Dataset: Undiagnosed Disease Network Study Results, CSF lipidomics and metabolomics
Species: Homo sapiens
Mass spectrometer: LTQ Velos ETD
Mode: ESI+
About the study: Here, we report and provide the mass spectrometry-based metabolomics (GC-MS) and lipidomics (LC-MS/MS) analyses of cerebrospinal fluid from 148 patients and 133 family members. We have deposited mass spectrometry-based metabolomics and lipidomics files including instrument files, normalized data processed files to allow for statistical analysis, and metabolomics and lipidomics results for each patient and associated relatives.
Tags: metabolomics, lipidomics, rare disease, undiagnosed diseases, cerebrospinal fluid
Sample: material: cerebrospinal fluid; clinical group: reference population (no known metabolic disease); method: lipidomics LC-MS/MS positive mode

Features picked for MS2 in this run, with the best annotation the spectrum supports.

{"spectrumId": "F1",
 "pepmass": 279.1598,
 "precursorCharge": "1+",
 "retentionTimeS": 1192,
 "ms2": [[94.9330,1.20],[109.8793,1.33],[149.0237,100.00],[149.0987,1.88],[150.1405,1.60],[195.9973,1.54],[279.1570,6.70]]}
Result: C16H23O4+; most likely C16H22O4 as [M+H]+. No structure assigned. Likely class: Benzene and substituted derivatives. Confidence 0.96.
Peaks:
- 149.0237: C8H5O3+ (C8H18O lost)
- 279.1570: C16H23O4+ precursor
Candidates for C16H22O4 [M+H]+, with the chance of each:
- Dibutyl phthalate, CCCCOC(=O)c1ccccc1C(=O)OCCCC: 26%
- Octyl hydrogen phthalate, CCCCCCCCOC(=O)c1ccccc1C(=O)O: 6%
- Diisobutyl phthalate, CC(C)COC(=O)c1ccccc1C(=O)OCC(C)C: 5%
- something else: 63%

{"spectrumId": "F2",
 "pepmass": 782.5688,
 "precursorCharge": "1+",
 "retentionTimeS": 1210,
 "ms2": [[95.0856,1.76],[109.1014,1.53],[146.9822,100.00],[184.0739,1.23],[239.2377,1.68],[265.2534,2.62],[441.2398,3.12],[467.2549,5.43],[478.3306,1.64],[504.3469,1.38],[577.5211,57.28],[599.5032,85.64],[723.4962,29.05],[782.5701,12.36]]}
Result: [M+Na]+ of PC 34:1, C42H82NO8P. Confidence 0.97.
Peaks:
- 146.9822: C2H5NaO4P+
- 467.2549: C23H41NaO6P+
- 577.5211: C37H69O4+
- 599.5032: C37H68NaO4+ (C5H14NO4P lost)
- 723.4962: C39H73NaO8P+ (C3H9N lost)
- 782.5701: C42H82NNaO8P+ precursor

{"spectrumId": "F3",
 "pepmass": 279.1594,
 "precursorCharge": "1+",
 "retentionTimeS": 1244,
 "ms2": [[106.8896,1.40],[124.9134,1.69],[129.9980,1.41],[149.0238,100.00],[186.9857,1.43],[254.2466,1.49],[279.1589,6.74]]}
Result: C16H23O4+; most likely C16H22O4 as [M+H]+. No structure assigned. Likely class: Benzene and substituted derivatives. Confidence 0.95.
Peaks:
- 149.0238: C8H5O3+ (C8H18O lost)
- 279.1589: C16H23O4+ precursor
Candidates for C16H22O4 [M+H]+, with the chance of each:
- Octyl hydrogen phthalate, CCCCCCCCOC(=O)c1ccccc1C(=O)O: 20%
- Dibutyl phthalate, CCCCOC(=O)c1ccccc1C(=O)OCCCC: 6%
- Diisobutyl phthalate, CC(C)COC(=O)c1ccccc1C(=O)OCC(C)C: 5%
- something else: 69%

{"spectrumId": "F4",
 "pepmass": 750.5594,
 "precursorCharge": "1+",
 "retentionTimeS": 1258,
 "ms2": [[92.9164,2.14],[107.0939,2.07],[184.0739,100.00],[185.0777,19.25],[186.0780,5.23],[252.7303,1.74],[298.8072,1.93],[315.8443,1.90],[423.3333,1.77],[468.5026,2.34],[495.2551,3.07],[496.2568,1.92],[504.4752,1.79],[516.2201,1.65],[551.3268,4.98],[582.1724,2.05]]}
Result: Unassigned.

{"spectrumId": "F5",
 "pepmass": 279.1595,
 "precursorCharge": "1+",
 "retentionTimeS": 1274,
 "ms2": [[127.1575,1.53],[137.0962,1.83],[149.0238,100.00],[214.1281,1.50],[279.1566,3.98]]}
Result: C16H23O4+; most likely C16H22O4 as [M+H]+. No structure assigned. Likely class: Benzene and substituted derivatives. Confidence 0.92.
Peaks:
- 149.0238: C8H5O3+ (C8H18O lost)
Candidates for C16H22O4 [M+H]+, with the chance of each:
- Dibutyl phthalate, CCCCOC(=O)c1ccccc1C(=O)OCCCC: 30%
- Octyl hydrogen phthalate, CCCCCCCCOC(=O)c1ccccc1C(=O)O: 4%
- Diisobutyl phthalate, CC(C)COC(=O)c1ccccc1C(=O)OCC(C)C: 4%
- something else: 62%

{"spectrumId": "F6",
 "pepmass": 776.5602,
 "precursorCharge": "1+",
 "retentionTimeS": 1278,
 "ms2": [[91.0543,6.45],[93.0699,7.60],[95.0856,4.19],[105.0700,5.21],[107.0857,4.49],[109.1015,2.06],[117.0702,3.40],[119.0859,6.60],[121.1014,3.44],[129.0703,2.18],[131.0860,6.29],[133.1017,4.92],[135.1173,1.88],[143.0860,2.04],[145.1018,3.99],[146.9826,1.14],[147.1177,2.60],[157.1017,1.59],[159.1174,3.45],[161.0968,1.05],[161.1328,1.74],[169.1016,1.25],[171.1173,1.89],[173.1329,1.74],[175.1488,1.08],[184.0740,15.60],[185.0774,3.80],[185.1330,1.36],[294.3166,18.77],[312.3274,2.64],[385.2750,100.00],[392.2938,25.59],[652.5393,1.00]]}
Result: Composition C45H79NO7P+; not identified further. Likely class: Glycerophospholipids. Confidence 1.00.
Peaks:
- 91.0543: C7H7+
- 93.0699: C7H9+
- 95.0856: C7H11+
- 105.0700: C8H9+
- 107.0857: C8H11+
- 119.0859: C9H11+
- 131.0860: C10H11+
- 133.1017: C10H13+
- 184.0740: C5H15NO4P+
- 294.3166: C20H40N+
- 385.2750: C25H37O3+
- 392.2938: C20H43NO4P+

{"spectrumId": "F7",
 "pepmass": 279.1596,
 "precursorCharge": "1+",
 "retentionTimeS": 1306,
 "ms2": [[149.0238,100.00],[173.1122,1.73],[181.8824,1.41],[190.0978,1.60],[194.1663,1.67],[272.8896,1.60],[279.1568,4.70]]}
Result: C16H23O4+; most likely C16H22O4 as [M+H]+. No structure assigned. Likely class: Benzene and substituted derivatives. Confidence 0.95.
Peaks:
- 149.0238: C8H5O3+ (C8H18O lost)
- 279.1568: C16H23O4+ precursor
Candidates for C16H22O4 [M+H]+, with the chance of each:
- Dibutyl phthalate, CCCCOC(=O)c1ccccc1C(=O)OCCCC: 21%
- Octyl hydrogen phthalate, CCCCCCCCOC(=O)c1ccccc1C(=O)O: 5%
- Diisobutyl phthalate, CC(C)COC(=O)c1ccccc1C(=O)OCC(C)C: 4%
- something else: 70%

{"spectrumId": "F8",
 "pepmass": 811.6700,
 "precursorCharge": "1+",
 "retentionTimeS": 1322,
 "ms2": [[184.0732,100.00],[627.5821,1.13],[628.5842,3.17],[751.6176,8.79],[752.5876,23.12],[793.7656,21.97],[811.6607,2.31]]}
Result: Fragments are those of a sphingomyelin. Mass fits SM 42:3;O2, C47H91N2O6P, as [M+H]+.
Peaks:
- 184.0732: C5H15NO4P+

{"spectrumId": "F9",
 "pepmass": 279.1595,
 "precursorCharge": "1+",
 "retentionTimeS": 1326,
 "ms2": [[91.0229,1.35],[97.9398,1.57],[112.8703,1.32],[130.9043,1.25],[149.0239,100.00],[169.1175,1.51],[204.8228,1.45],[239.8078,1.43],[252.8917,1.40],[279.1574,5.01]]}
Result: C16H23O4+; most likely C16H22O4 as [M+H]+. No structure assigned. Likely class: Benzene and substituted derivatives. Confidence 0.95.
Peaks:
- 149.0239: C8H5O3+ (C8H18O lost)
- 279.1574: C16H23O4+ precursor
Candidates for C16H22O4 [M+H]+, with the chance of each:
- Diisobutyl phthalate, CC(C)COC(=O)c1ccccc1C(=O)OCC(C)C: 21%
- Dibutyl phthalate, CCCCOC(=O)c1ccccc1C(=O)OCCCC: 6%
- Octyl hydrogen phthalate, CCCCCCCCOC(=O)c1ccccc1C(=O)O: 6%
- something else: 67%

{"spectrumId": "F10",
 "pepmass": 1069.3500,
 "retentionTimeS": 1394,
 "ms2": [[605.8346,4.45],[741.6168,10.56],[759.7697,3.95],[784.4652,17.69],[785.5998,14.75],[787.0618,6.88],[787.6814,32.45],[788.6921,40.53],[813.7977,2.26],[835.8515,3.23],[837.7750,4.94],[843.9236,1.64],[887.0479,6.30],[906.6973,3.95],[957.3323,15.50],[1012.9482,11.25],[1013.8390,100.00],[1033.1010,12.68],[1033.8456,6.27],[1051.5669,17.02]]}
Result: No confident match or formula.

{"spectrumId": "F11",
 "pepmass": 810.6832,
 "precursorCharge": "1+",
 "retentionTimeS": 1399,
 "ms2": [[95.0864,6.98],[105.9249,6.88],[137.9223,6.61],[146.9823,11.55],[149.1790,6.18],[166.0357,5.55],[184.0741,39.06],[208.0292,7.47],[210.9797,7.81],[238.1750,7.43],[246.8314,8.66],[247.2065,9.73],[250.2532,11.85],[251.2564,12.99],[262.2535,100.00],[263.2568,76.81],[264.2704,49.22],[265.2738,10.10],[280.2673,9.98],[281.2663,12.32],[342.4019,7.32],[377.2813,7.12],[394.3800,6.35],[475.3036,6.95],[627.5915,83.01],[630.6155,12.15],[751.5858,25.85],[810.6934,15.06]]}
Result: Level 3: HexCer 42:2;O2 | C48H91NO8 | [M+H]+.
Peaks:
- 95.0864: C7H11+
- 166.0357: C4H8NO6+
- 247.2065: C17H27O+
- 250.2532: C17H32N+
- 262.2535: C18H32N+
- 264.2704: C18H34N+
- 810.6934: C48H92NO8+ precursor

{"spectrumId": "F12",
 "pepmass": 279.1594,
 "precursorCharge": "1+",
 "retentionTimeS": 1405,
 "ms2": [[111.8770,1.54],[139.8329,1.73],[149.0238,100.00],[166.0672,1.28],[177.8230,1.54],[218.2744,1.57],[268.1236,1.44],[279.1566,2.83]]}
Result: C16H23O4+; most likely C16H22O4 as [M+H]+. No structure assigned. Likely class: Benzene and substituted derivatives. Confidence 0.95.
Peaks:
- 149.0238: C8H5O3+ (C8H18O lost)
- 279.1566: C16H23O4+ precursor
Candidates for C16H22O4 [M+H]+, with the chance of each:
- Dibutyl phthalate, CCCCOC(=O)c1ccccc1C(=O)OCCCC: 21%
- Diisobutyl phthalate, CC(C)COC(=O)c1ccccc1C(=O)OCC(C)C: 6%
- Octyl hydrogen phthalate, CCCCCCCCOC(=O)c1ccccc1C(=O)O: 6%
- something else: 67%

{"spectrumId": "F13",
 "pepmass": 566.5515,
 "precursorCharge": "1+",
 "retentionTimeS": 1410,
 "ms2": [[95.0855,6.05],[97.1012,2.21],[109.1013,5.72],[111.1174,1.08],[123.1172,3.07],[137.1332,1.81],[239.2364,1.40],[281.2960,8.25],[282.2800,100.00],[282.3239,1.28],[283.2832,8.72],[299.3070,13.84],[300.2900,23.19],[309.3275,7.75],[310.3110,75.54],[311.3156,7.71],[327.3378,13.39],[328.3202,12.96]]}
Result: C36H72NO3+; most likely C36H71NO3 as [M+H]+. No structure assigned. Likely class: Fatty Acyls. Confidence 0.96.
Peaks:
- 95.0855: C7H11+
- 109.1013: C8H13+
- 282.2800: C18H36NO+
- 300.2900: C18H38NO2+
- 310.3110: C20H40NO+
Candidates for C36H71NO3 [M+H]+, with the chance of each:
- N-hexadecanoyl-N-(2-hydroxyethyl)octadecanamide, CCCCCCCCCCCCCCCCCC(=O)N(CCO)C(=O)CCCCCCCCCCCCCCC: 6%
- CCCCCCCCCCCCCCCCCC(=O)NCCOC(=O)CCCCCCCCCCCCCCC (in silico): 3%
- CCCCCCCCCCCCCCCCCC(=O)OCCNC(=O)CCCCCCCCCCCCCCC (in silico): 3%
- something else: 88%

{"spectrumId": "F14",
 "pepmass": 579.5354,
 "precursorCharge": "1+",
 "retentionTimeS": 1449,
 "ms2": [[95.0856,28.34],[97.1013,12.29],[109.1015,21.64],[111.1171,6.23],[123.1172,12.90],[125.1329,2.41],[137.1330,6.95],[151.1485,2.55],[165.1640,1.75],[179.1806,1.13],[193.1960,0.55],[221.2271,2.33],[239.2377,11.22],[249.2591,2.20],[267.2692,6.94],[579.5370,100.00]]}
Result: Composition C37H71O4+; not identified further. Likely class: Glycerolipids. Confidence 1.00.
Peaks:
- 95.0856: C7H11+
- 97.1013: C7H13+
- 109.1015: C8H13+
- 111.1171: C8H15+
- 123.1172: C9H15+
- 125.1329: C9H17+
- 137.1330: C10H17+
- 151.1485: C11H19+
- 165.1640: C12H21+
- 221.2271: C16H29+
- 239.2377: C16H31O+
- 249.2591: C18H33+
- 267.2692: C18H35O+
- 579.5370: C37H71O4+ precursor

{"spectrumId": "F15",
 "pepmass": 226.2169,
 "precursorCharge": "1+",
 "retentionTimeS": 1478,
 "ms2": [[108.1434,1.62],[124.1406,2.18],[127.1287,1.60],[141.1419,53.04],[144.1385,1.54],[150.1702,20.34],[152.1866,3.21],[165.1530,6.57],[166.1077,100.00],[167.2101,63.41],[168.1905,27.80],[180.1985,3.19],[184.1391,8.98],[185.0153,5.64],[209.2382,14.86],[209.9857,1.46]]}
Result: No annotation.

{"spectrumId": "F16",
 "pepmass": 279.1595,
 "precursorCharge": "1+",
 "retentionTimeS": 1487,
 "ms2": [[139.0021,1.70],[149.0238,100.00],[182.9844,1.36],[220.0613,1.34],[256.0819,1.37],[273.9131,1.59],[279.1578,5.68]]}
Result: C16H23O4+; most likely C16H22O4 as [M+H]+. No structure assigned. Likely class: Benzene and substituted derivatives. Confidence 0.95.
Peaks:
- 149.0238: C8H5O3+ (C8H18O lost)
- 279.1578: C16H23O4+ precursor
Candidates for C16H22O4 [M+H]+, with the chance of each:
- Dibutyl phthalate, CCCCOC(=O)c1ccccc1C(=O)OCCCC: 21%
- Octyl hydrogen phthalate, CCCCCCCCOC(=O)c1ccccc1C(=O)O: 5%
- Diisobutyl phthalate, CC(C)COC(=O)c1ccccc1C(=O)OCC(C)C: 4%
- something else: 70%

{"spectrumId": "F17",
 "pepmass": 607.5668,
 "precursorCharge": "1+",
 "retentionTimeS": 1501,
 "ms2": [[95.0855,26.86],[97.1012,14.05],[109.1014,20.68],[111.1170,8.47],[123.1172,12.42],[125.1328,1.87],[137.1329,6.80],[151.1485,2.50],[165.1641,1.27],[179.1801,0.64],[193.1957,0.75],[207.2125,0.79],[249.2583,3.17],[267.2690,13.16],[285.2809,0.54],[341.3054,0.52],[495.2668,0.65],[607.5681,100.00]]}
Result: Composition C39H75O4+; not identified further. Likely class: Glycerolipids. Confidence 1.00.
Peaks:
- 95.0855: C7H11+
- 97.1012: C7H13+
- 109.1014: C8H13+
- 111.1170: C8H15+
- 123.1172: C9H15+
- 125.1328: C9H17+
- 137.1329: C10H17+
- 151.1485: C11H19+
- 165.1641: C12H21+
- 249.2583: C18H33+
- 267.2690: C18H35O+
- 607.5681: C39H75O4+ precursor

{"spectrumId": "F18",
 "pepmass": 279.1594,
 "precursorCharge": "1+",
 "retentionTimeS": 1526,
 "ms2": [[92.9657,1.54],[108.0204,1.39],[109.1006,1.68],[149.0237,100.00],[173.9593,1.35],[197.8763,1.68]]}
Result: C16H23O4+; most likely C16H22O4 as [M+H]+. No structure assigned. Likely class: Benzene and substituted derivatives. Confidence 0.96.
Peaks:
- 149.0237: C8H5O3+ (C8H18O lost)
Candidates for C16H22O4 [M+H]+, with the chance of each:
- Dibutyl phthalate, CCCCOC(=O)c1ccccc1C(=O)OCCCC: 30%
- Octyl hydrogen phthalate, CCCCCCCCOC(=O)c1ccccc1C(=O)O: 5%
- Diisobutyl phthalate, CC(C)COC(=O)c1ccccc1C(=O)OCC(C)C: 5%
- something else: 60%
